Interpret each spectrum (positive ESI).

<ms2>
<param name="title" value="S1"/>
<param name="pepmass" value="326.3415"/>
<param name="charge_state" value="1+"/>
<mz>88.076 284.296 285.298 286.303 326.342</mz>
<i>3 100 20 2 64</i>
<assignment>"" "C18H38NO+ (loss of C3H6)" "" "" "C21H44NO+ (precursor)"</assignment>
</ms2>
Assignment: C21H44NO+; most likely C21H43NO as [M+H]+. No structure assigned. Class: Fatty Acyls. Estimated probability 0.97. RT = 35.1 min.
Possible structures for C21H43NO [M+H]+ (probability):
N-propan-2-yloctadecanamide, CCCCCCCCCCCCCCCCCC(=O)NC(C)C 0.33
16-methyl-N-propan-2-ylheptadecanamide, CC(C)CCCCCCCCCCCCCCC(=O)NC(C)C 0.03
not listed 0.64

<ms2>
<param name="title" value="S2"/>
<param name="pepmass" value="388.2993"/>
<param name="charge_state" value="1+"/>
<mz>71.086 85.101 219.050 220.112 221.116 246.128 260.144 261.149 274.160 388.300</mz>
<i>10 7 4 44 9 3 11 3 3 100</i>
<assignment>"C5H11+" "C6H13+" "" "C16H14N+ (loss of C12H24)" "" "C18H16N+ (loss of C10H22)" "C19H18N+ (loss of C9H20)" "" "C20H20N+ (loss of C8H18)" "C28H38N+ (precursor)"</assignment>
</ms2>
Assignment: C28H38N+; most likely C28H37N as [M+H]+. No structure assigned. Estimated probability 0.90. RT = 35.2 min

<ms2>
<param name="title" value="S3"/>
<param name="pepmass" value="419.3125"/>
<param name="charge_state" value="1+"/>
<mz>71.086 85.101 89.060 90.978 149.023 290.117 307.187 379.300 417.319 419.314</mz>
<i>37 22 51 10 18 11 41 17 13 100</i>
<assignment>"C5H11+" "C6H13+" "" "" "" "" "C16H28NaO4+ (loss of C8H16)" "" "" "C24H44NaO4+ (precursor)"</assignment>
</ms2>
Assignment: C24H44NaO4+; most likely C24H44O4 as [M+Na]+. No structure assigned. Estimated probability 0.90. RT = 35.6 min.
Possible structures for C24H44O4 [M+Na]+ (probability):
bis(2-ethylhexyl) cyclohexane-1,2-dicarboxylate, CCCCC(CC)COC(=O)C1CCCCC1C(=O)OCC(CC)CCCC 0.18
bis(2-ethylhexyl) cyclohexane-1,4-dicarboxylate, CCCCC(CC)COC(=O)C1CCC(C(=O)OCC(CC)CCCC)CC1 0.07
bis(6-methylheptyl) cyclohexane-1,2-dicarboxylate, CC(C)CCCCCOC(=O)C1CCCCC1C(=O)OCCCCCC(C)C 0.03
not listed 0.72

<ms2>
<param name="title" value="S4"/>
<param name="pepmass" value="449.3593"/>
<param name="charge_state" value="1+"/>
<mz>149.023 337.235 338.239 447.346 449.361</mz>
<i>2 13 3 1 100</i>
<assignment>"" "C18H34NaO4+ (loss of C8H16)" "" "" "C26H50NaO4+ (precursor)"</assignment>
</ms2>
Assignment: C26H50NaO4+; most likely C26H50O4 as [M+Na]+. No structure assigned. Class: Fatty Acyls. Estimated probability 0.98. RT = 37.4 min.
Possible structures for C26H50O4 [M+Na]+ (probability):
bis (2ethylhexyl) sebacate, CCCCC(CC)COC(=O)CCCCCCCCC(=O)OCC(CC)CCCC 0.19
Dioctyl sebacate, CCCCCCCCOC(=O)CCCCCCCCC(=O)OCCCCCCCC 0.10
bis(6-methylheptyl) decanedioate, CC(C)CCCCCOC(=O)CCCCCCCCC(=O)OCCCCCC(C)C 0.08
not listed 0.63

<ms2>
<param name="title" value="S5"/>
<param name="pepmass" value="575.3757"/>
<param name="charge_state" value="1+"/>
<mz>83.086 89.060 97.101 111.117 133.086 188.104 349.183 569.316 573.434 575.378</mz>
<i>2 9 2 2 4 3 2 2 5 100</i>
<assignment>"C6H11+" "C4H9O2+" "C7H13+" "C8H15+" "C6H13O3+" "" "C14H30NaO8+" "" "" "C28H56NaO10+ (precursor)"</assignment>
</ms2>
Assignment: C28H56NaO10+; most likely C28H56O10 as [M+Na]+. No structure assigned. Estimated probability 0.91. RT = 32.5 min

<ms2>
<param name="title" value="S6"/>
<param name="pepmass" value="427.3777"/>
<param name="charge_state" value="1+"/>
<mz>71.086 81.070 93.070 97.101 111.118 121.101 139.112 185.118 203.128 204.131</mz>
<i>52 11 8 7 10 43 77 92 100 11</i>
<assignment>"C5H11+" "C6H9+" "C7H9+" "C7H13+" "C8H15+" "C9H13+" "C9H15O+" "C10H17O3+" "C10H19O4+" ""</assignment>
</ms2>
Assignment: C26H51O4+; most likely C26H50O4 as [M+H]+. No structure assigned. Class: Fatty Acyls. Estimated probability 0.96. RT = 37.5 min.
Possible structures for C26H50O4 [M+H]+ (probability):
bis (2ethylhexyl) sebacate, CCCCC(CC)COC(=O)CCCCCCCCC(=O)OCC(CC)CCCC 0.11
Dioctyl sebacate, CCCCCCCCOC(=O)CCCCCCCCC(=O)OCCCCCCCC 0.08
not listed 0.81

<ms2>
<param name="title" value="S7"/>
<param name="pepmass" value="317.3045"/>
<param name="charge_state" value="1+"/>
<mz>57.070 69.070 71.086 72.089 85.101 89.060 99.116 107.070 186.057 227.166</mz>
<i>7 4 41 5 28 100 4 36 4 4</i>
<assignment>"C4H9+" "" "C5H11+" "" "C6H13+" "" "" "C4H11O3+" "" ""</assignment>
</ms2>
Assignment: C19H41O3+; most likely C19H40O3 as [M+H]+. No structure assigned. Estimated probability 0.93. RT = 32.7 min.
Possible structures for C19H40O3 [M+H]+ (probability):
2-(2-pentadecoxyethoxy)ethanol, CCCCCCCCCCCCCCCOCCOCCO 0.25
CC(C)CCCCCCCCCCCCOCCOCCO (in silico) 0.04
2-[2-(3,7,11-trimethyldodecoxy)ethoxy]ethanol, CC(C)CCCC(C)CCCC(C)CCOCCOCCO 0.03
not listed 0.68

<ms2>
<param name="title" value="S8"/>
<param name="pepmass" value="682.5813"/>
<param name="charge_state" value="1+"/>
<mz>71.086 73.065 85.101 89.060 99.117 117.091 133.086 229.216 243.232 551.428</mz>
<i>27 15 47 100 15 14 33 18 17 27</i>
<assignment>"C5H11+" "C4H9O+" "C6H13+" "" "C7H15+" "C6H13O2+" "" "C14H29O2+" "C15H31O2+" ""</assignment>
</ms2>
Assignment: C37H80NO9+; most likely C37H76O9 as [M+NH4]+. No structure assigned. Class: Organooxygen compounds. Estimated probability 0.97. RT = 38.1 min.
Possible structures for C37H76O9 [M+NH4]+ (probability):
CCCCCCCCCCCOCCOCCOCCOCCOCCOCCOCCOCCOCCCCCCCCCC (in silico) 0.12
not listed 0.88

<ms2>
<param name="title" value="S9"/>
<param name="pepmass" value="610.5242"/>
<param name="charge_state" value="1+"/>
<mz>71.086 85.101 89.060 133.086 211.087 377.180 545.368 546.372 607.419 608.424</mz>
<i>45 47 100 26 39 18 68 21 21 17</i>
<assignment>"C5H11+" "C6H13+" "" "" "" "" "" "" "" ""</assignment>
</ms2>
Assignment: C33H72NO8+; most likely C33H68O8 as [M+NH4]+. No structure assigned. Class: Organooxygen compounds. Estimated probability 0.92. RT = 35.5 min.
Possible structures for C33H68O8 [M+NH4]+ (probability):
CCCCCCCCCCOCCOCCOCCOCCOCCOCCOCCOCCCCCCCCC (in silico) 0.12
not listed 0.88

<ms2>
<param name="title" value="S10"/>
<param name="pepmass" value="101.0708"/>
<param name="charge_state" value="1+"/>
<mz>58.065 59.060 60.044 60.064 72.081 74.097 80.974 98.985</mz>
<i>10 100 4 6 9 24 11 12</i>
<assignment>"C3H8N+ (loss of HNCO)" "C2H7N2+ (loss of C2H2O)" "C2H6NO+ (loss of C2H3N)" "" "" "" "" ""</assignment>
</ms2>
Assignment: C4H9N2O+; most likely C4H8N2O as [M+H]+. No structure assigned. Estimated probability 0.95. RT = 37.0 min

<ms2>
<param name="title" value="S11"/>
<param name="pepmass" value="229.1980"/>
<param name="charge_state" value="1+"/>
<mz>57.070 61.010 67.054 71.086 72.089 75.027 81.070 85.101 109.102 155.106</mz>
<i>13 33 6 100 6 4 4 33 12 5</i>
<assignment>"C4H9+ (loss of C10H20S)" "C2H5S+ (loss of C12H24)" "C5H7+ (loss of C9H22S)" "C5H11+ (loss of C9H18S)" "" "" "" "C6H13+ (loss of C8H16S)" "C8H13+ (loss of C6H16S)" ""</assignment>
</ms2>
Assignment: Composition C14H29S+; not identified further. Estimated probability 0.95. RT = 33.6 min.
Possible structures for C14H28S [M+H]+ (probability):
1-ethenylsulfanyldodecane, C=CSCCCCCCCCCCCC 0.12
not listed 0.88

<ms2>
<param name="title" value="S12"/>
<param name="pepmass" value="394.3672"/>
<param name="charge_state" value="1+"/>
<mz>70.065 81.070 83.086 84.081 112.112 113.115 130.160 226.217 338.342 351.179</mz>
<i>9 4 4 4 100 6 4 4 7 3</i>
<assignment>"C4H8N+" "" "C6H11+" "" "C7H14N+" "" "C8H20N+" "C14H28NO+ (loss of C11H20O)" "C22H44NO+ (loss of C3H4O)" ""</assignment>
</ms2>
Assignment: C25H48NO2+; most likely C25H47NO2 as [M+H]+. No structure assigned. Estimated probability 0.98. RT = 39.5 min

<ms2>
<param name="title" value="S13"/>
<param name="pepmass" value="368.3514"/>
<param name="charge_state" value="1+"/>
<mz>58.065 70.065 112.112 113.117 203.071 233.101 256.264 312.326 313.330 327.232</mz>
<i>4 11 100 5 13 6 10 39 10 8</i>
<assignment>"" "C4H8N+" "C7H14N+" "" "" "" "C16H34NO+ (loss of C7H12O)" "C20H42NO+ (loss of C3H4O)" "" ""</assignment>
</ms2>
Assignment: C23H46NO2+; most likely C23H45NO2 as [M+H]+. No structure assigned. Estimated probability 0.99. RT = 39.3 min

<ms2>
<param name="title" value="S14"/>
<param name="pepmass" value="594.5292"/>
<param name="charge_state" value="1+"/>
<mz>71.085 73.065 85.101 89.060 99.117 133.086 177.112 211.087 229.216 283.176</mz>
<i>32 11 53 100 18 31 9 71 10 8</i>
<assignment>"C5H11+" "C4H9O+" "C6H13+" "" "C7H15+" "" "" "" "C14H29O2+" "C12H27O7+"</assignment>
</ms2>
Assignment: C33H72NO7+; most likely C33H68O7 as [M+NH4]+. No structure assigned. Class: Organooxygen compounds. Estimated probability 0.96. RT = 38.8 min.
Possible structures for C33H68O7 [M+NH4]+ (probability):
CCCCCCCCCCCOCCOCCOCCOCCOCCOCCOCCCCCCCCCC (in silico) 0.12
not listed 0.88

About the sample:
Source: Pseudomonas fluorescens
Mass spectrometer: maXis
Preparation in this study: Cultures grown in DMBgly, KsB, MM9 or R4 media; extracts analysed by LC-MS/MS on a maXis qTOF.
Strain: Pf0-1 LK194 Gac+
Medium: DMBgly
Title: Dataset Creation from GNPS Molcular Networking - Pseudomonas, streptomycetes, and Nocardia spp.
